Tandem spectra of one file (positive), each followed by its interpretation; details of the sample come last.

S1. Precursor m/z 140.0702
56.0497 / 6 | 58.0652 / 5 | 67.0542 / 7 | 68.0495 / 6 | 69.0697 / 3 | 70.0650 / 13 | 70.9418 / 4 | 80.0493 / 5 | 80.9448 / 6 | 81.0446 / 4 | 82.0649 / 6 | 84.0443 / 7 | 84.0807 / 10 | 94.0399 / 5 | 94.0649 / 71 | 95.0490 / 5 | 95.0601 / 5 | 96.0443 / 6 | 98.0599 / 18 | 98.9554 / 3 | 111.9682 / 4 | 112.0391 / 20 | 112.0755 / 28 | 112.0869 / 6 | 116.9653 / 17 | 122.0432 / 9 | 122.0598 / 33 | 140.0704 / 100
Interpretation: Main product ions: 122.0598 C7H8NO+, 112.0755 C6H10NO+, 94.0649 C6H8N+. The ion is C7H10NO2+. Confidence 0.99. It comes off at 0.7 min.

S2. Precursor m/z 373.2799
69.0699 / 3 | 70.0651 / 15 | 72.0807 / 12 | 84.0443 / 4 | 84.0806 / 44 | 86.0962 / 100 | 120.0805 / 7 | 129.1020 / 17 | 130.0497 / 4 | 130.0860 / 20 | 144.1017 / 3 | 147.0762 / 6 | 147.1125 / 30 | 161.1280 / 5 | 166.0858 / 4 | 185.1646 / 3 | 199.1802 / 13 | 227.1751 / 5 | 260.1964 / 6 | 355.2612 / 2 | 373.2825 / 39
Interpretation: Characteristic ions: 86.0962 leucine/isoleucine immonium. Putatively isoleucylisoleucyllysine (C18H36N4O4, [M+H]+): OC(=O)C(CCCCN)NC(=O)C(NC(=O)C(N)C(C)CC)C(C)CC Regioisomers cannot be ruled out by MS2. (Organic Polymers > Polypeptides). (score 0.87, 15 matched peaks). It comes off at 0.7 min.

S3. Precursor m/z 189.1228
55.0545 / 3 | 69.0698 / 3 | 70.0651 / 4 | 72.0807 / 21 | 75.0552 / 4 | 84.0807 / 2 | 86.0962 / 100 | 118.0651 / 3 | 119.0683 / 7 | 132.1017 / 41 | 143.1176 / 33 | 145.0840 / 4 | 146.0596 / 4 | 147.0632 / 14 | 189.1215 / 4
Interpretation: Fragments: 143.1176 C7H15N2O+, 132.1017 C6H14NO2+, 86.0962 C5H12N+, 72.0807 C4H10N+, 70.0651 C4H8N+, 69.0698 C5H9+. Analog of Gly-Val (CC(C)C(NC(=O)CN)C(=O)O); mass difference +14.0157, +CH2. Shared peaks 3, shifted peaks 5. So [M+H]+ of C8H16N2O3. Suggests one more CH2 (methylated form or homolog). The link is tentative. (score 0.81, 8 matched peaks). It comes off at 0.7 min.

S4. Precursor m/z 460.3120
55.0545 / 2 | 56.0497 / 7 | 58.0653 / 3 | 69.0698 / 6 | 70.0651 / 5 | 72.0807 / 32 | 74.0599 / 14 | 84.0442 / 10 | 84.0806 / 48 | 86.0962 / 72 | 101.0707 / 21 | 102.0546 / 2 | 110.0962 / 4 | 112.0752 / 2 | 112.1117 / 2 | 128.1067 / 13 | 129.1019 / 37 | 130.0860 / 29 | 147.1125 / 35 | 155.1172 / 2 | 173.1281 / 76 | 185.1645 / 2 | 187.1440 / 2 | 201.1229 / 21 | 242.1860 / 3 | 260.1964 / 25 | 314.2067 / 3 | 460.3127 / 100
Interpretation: Main product ions: 173.1281 C8H17N2O2+, 129.1019 C6H13N2O+, 86.0962 C5H12N+, 84.0806 C5H10N+. C21H42N5O6+; most likely C21H41N5O6 as [M+H]+. No structure assigned. Likely class: Polypeptides. Confidence 1.00. It comes off at 0.7 min.

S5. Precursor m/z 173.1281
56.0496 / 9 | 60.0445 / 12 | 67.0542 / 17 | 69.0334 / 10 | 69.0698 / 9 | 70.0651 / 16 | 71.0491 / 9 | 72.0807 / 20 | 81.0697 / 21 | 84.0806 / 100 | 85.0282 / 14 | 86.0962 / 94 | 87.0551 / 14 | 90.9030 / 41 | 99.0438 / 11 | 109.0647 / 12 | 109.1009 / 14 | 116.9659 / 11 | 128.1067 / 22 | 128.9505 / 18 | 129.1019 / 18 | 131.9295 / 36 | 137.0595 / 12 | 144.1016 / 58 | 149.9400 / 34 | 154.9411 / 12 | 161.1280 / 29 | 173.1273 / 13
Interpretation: Main product ions: 144.1016 C7H14NO2+, 128.1067 C7H14NO+, 86.0962 C5H12N+, 84.0806 C5H10N+, 81.0697 C6H9+, 72.0807 C4H10N+. The ion is C8H17N2O2+. Possibly formed in the source. Confidence 0.99. It comes off at 0.7 min.

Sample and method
Source: Mus musculus
Mass spectrometer: Q Exactive
Method: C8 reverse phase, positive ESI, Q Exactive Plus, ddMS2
Material: stomach tissue
Data set: Mice GIMap Stomach Positive
